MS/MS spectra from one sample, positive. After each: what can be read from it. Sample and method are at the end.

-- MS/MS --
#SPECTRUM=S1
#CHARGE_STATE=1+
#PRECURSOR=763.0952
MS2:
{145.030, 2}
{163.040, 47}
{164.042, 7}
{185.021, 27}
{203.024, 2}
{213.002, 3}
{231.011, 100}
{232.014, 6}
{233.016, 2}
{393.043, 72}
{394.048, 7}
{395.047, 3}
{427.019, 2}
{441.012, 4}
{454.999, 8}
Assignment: Composition C30H28NaO22+; not identified further. Estimated probability 0.93. Observed at 1.3 min.
Fragment ions: 185.021 = C9H6NaO3+; 231.011 = C6H8NaO8+

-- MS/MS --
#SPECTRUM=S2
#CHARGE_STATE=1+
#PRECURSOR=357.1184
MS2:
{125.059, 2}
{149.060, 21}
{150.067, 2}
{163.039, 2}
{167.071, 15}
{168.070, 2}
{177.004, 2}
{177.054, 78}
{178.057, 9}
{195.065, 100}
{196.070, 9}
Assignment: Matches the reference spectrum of Gentiopicroside. Formula C16H20O9, ion [M+H]+, structure C=CC1C2=CCOC(=O)C2=COC1OC1OC(CO)C(O)C(O)C1O. No standard was run, so an isomer is possible. Observed at 3.2 min.
Fragment ions: 149.060 = C9H9O2+; 177.054 = C10H9O3+; 195.065 = C10H11O4+

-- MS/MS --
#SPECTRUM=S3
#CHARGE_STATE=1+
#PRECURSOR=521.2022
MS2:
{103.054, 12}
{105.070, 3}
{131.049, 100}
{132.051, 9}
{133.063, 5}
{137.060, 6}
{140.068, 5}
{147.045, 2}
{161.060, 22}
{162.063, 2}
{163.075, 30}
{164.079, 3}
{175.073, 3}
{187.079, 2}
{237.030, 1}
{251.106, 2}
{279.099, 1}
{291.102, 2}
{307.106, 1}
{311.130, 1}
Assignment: Composition C26H33O11+; not identified further. Estimated probability 1.00. Observed at 3.3 min.
Fragment ions: 103.054 = C8H7+; 131.049 = C9H7O+; 137.060 = C8H9O2+; 161.060 = C10H9O2+; 163.075 = C10H11O2+

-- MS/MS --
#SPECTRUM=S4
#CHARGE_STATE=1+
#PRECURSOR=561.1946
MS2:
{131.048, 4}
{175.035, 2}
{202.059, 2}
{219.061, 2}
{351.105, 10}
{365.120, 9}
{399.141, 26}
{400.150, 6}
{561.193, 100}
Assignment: C26H34NaO12+; most likely C26H34O12 as [M+Na]+. No structure assigned. Likely class: Lignan glycosides. Estimated probability 0.99. Observed at 3.3 min.
Possible structures for C26H34O12 [M+Na]+ (probability): Citrusin A, COc1cc(C=CCO)ccc1OC(CO)C(O)c1ccc(OC2OC(CO)C(O)C(O)C2O)c(OC)c1 45%; COc1cc(C(O)C(COC2OC(CO)C(O)C(O)C2O)Oc2ccc(C=CCO)cc2OC)ccc1O 4%; COc1ccc(C=CCO)cc1OC(CO)C(O)c1ccc(OC2OC(CO)C(O)C(O)C2O)c(OC)c1 3%; not listed 48%
Fragment ions: 131.048 = C9H7O+; 351.105 = C15H20NaO8+; 365.120 = C16H22NaO8+; 399.141 = C20H24NaO7+; 400.150 = C22H24O7+•; 561.193 = C26H34NaO12+ (precursor)

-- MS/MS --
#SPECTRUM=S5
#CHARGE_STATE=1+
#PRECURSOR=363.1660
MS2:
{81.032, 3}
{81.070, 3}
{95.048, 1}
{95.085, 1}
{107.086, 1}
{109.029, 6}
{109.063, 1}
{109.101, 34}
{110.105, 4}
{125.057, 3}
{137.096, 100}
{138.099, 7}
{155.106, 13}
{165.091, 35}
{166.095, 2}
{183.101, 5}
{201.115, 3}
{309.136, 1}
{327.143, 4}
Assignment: Composition C16H27O9+; not identified further. Estimated probability 0.98. Observed at 3.4 min.
Fragment ions: 109.029 = C6H5O2+; 109.101 = C8H13+; 137.096 = C9H13O+; 155.106 = C9H15O2+; 165.091 = C10H13O2+; 183.101 = C10H15O3+

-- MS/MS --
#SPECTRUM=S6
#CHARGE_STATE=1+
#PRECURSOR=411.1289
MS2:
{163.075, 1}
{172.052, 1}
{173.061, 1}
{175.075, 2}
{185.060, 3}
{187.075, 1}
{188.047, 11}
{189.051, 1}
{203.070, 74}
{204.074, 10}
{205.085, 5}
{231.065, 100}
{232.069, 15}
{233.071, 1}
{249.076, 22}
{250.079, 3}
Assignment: Level 3: related to the [M+H]+ ion of Tinnevellin glucoside, COc1cc(OC2OC(CO)C(O)C(O)C2O)cc2cc(C)c(C(C)=O)c(O)c12, with +O -CH2 (+1.9793 Da). Likely C19H22O10, observed as [M+H]+. Treat the relationship as a lead only. Observed at 3.6 min.
Fragment ions: 175.075 = C11H11O2+; 187.075 = C12H11O2+; 188.047 = C11H8O3+•; 203.070 = C12H11O3+; 205.085 = C12H13O3+; 231.065 = C13H11O4+; 249.076 = C13H13O5+

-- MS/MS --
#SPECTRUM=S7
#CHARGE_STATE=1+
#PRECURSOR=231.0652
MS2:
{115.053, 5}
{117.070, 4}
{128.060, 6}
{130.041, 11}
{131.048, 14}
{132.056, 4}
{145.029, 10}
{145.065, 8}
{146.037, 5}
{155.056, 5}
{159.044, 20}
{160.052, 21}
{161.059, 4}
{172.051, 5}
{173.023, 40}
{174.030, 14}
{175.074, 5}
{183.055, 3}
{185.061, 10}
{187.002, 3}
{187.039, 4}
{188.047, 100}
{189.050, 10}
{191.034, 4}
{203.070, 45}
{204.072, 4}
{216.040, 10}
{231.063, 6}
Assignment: Composition C13H11O4+; not identified further. Estimated probability 1.00. Co-elutes with S6, which gives this ion as a fragment: possibly formed in the source. Observed at 3.6 min.
Fragment ions: 130.041 = C9H6O+•; 145.029 = C9H5O2+; 145.065 = C10H9O+; 159.044 = C10H7O2+; 160.052 = C10H8O2+•; 187.039 = C11H7O3+; 188.047 = C11H8O3+•; 191.034 = C10H7O4+; 203.070 = C12H11O3+; 231.063 = C13H11O4+ (precursor)

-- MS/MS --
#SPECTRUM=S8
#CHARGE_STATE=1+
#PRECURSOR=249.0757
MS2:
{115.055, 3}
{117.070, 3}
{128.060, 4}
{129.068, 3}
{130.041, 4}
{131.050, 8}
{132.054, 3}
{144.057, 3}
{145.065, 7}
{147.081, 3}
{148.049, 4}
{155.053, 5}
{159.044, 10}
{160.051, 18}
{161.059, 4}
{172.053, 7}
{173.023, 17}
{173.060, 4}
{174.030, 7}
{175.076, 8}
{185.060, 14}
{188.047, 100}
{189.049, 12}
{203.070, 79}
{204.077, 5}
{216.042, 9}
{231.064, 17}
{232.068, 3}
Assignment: Composition C13H13O5+; not identified further. Estimated probability 1.00. May be an in-source fragment of S6. Observed at 3.6 min.
Fragment ions: 145.065 = C10H9O+; 159.044 = C10H7O2+; 160.051 = C10H8O2+•; 161.059 = C10H9O2+; 173.060 = C11H9O2+; 175.076 = C11H11O2+; 185.060 = C12H9O2+; 188.047 = C11H8O3+•; 203.070 = C12H11O3+; 231.064 = C13H11O4+

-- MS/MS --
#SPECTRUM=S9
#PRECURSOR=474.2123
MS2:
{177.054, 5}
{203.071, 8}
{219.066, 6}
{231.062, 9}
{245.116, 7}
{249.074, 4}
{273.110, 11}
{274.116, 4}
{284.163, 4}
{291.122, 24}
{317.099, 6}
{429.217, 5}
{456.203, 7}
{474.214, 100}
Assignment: Unknown. Observed at 3.6 min.

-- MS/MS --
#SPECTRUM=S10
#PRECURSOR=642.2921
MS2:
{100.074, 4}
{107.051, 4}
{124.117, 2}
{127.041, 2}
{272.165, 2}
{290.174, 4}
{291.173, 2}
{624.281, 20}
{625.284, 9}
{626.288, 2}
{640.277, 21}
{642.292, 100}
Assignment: Unassigned. Observed at 3.9 min.

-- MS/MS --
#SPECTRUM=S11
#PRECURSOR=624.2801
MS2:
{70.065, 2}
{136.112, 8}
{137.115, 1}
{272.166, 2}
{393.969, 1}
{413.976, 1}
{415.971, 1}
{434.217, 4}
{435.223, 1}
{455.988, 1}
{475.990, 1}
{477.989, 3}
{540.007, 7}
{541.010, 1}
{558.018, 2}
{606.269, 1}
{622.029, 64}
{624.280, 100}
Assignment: No annotation. Observed at 4.0 min.

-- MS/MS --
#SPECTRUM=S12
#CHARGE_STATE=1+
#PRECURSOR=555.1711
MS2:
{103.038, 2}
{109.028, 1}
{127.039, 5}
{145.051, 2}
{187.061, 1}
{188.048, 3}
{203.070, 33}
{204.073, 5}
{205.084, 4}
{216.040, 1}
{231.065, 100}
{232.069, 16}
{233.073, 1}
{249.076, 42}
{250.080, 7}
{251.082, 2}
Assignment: Composition C25H31O14+; not identified further. Estimated probability 0.99. Observed at 4.1 min.
Fragment ions: 127.039 = C6H7O3+; 203.070 = C12H11O3+; 231.065 = C13H11O4+; 249.076 = C13H13O5+

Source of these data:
Source given for the study: food metagenome
Acquired on: maXis
Sample metadata: treatment: raw; material: cilantro; method: dilution 1x; extract: ethanol
Study: GFOP - Food - Plate16 fruit/veg
Accession: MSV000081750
